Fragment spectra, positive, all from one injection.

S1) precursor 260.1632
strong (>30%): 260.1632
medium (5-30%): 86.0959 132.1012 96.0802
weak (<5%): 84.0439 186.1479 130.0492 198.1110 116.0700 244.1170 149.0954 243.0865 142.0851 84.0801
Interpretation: Composition C16H22NO2+; not identified further. Estimated probability 0.99. Observed at 2.6 min.
Assigned peaks: 260.1632 C16H22NO2+ precursor; 149.0954 C10H13O+; 142.0851 C7H12NO2+; 132.1012 C6H14NO2+; 116.0700 C5H10NO2+; 96.0802 C6H10N+; 86.0959 C5H12N+; 84.0801 C5H10N+; 84.0439 C4H6NO+

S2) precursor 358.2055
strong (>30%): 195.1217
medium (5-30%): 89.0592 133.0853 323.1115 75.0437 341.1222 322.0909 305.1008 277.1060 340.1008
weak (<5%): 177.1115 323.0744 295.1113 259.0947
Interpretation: Likely formula C14H28O9 ([M+NH4]+, ion C14H32NO9+). Estimated probability 0.96. Observed at 2.6 min.
Assigned peaks: 195.1217 C8H19O5+; 177.1115 C8H17O4+; 133.0853 C6H13O3+; 89.0592 C4H9O2+; 75.0437 C3H7O2+

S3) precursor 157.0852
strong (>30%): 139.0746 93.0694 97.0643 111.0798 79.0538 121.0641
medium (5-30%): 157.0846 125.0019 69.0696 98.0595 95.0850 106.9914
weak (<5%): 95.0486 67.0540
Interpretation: Composition C8H13O3+; not identified further. Estimated probability 1.00. Observed at 2.6 min.
Assigned peaks: 157.0846 C8H13O3+ precursor; 139.0746 C8H11O2+; 121.0641 C8H9O+; 111.0798 C7H11O+; 97.0643 C6H9O+; 95.0850 C7H11+; 93.0694 C7H9+; 79.0538 C6H7+; 69.0696 C5H9+

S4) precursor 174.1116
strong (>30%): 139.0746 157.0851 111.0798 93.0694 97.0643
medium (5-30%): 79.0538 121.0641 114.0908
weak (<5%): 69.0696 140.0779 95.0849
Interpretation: Composition C8H16NO3+; not identified further. Estimated probability 1.00. Observed at 2.6 min.
Assigned peaks: 157.0851 C8H13O3+; 139.0746 C8H11O2+; 121.0641 C8H9O+; 111.0798 C7H11O+; 97.0643 C6H9O+; 93.0694 C7H9+; 79.0538 C6H7+

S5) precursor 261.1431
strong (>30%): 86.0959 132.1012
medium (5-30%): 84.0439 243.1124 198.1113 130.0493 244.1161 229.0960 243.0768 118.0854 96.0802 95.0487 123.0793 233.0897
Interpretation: Likely formula C11H20N2O5 ([M+H]+, ion C11H21N2O5+). Class: Carboxylic acids and derivatives. Estimated probability 0.96. Observed at 2.6 min.
Assigned peaks: 198.1113 C10H16NO3+; 132.1012 C6H14NO2+; 130.0493 C5H8NO3+; 123.0793 C8H11O+; 118.0854 C5H12NO2+; 96.0802 C6H10N+; 95.0487 C6H7O+; 86.0959 C5H12N+; 84.0439 C4H6NO+
Chance of each structure for C11H20N2O5 [M+H]+: gamma-Glutamylleucine, CC(C)CC(NC(=O)CCC(N)C(=O)O)C(=O)O: 0.30; gamma-Glu-Ile, CCC(C)C(NC(=O)CCC(N)C(=O)O)C(=O)O: 0.11; something else: 0.59

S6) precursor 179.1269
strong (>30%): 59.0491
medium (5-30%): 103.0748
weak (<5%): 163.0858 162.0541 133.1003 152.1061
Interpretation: Likely formula C8H18O4 ([M+H]+, ion C8H19O4+). Class: Organooxygen compounds. Estimated probability 0.95. Observed at 2.6 min.
Assigned peaks: 103.0748 C5H11O2+; 59.0491 C3H7O+
Chance of each structure for C8H18O4 [M+H]+: 2-(2-(2-ethoxyethoxy)ethoxy)ethanol, COCCOCCOCCOC: 0.30; 1-[2-(2-hydroxypropoxy)ethoxy]propan-2-ol, CC(O)COCCOCC(C)O: 0.04; something else: 0.66

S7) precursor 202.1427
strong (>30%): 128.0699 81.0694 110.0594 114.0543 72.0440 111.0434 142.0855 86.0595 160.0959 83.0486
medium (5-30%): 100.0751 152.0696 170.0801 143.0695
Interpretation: Likely formula C10H19NO3 ([M+H]+, ion C10H20NO3+). Estimated probability 0.87. Observed at 2.6 min.
Assigned peaks: 160.0959 C7H14NO3+; 143.0695 C7H11O3+; 142.0855 C7H12NO2+; 128.0699 C6H10NO2+; 114.0543 C5H8NO2+; 111.0434 C6H7O2+; 110.0594 C6H8NO+; 100.0751 C5H10NO+; 86.0595 C4H8NO+; 83.0486 C5H7O+; 81.0694 C6H9+; 72.0440 C3H6NO+

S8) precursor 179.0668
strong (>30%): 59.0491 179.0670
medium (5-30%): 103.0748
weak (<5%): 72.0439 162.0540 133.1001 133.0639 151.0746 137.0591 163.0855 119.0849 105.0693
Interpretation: Likely formula C8H12O3 ([M+Na]+, ion C8H12NaO3+). This ion alone may not settle the call. Estimated probability 0.90. Observed at 2.6 min.
Assigned peaks: 179.0670 C8H12NaO3+ precursor; 103.0748 C5H11O2+; 59.0491 C3H7O+

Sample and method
Listed for the study as a whole: environmental samples, Synechococcus
Mass spectrometer: Q Exactive Plus
Study design: Interlaboratory comparison of LC-MS analysis of marine dissolved organic matter and algal extracts. Samples include an algal extract (A), a marine sample (M), and mixtures of the algal extract spiked into M at different amounts, run in triplicate.
Preparation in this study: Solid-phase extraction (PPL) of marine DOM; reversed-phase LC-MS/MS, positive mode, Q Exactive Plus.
Sample: material: marine dissolved organic matter mixed with algal extract; method: positive mode MS2, Q Exactive Plus
Data set: DOM Inter-Laboratory-LCMS-2021-Lab030
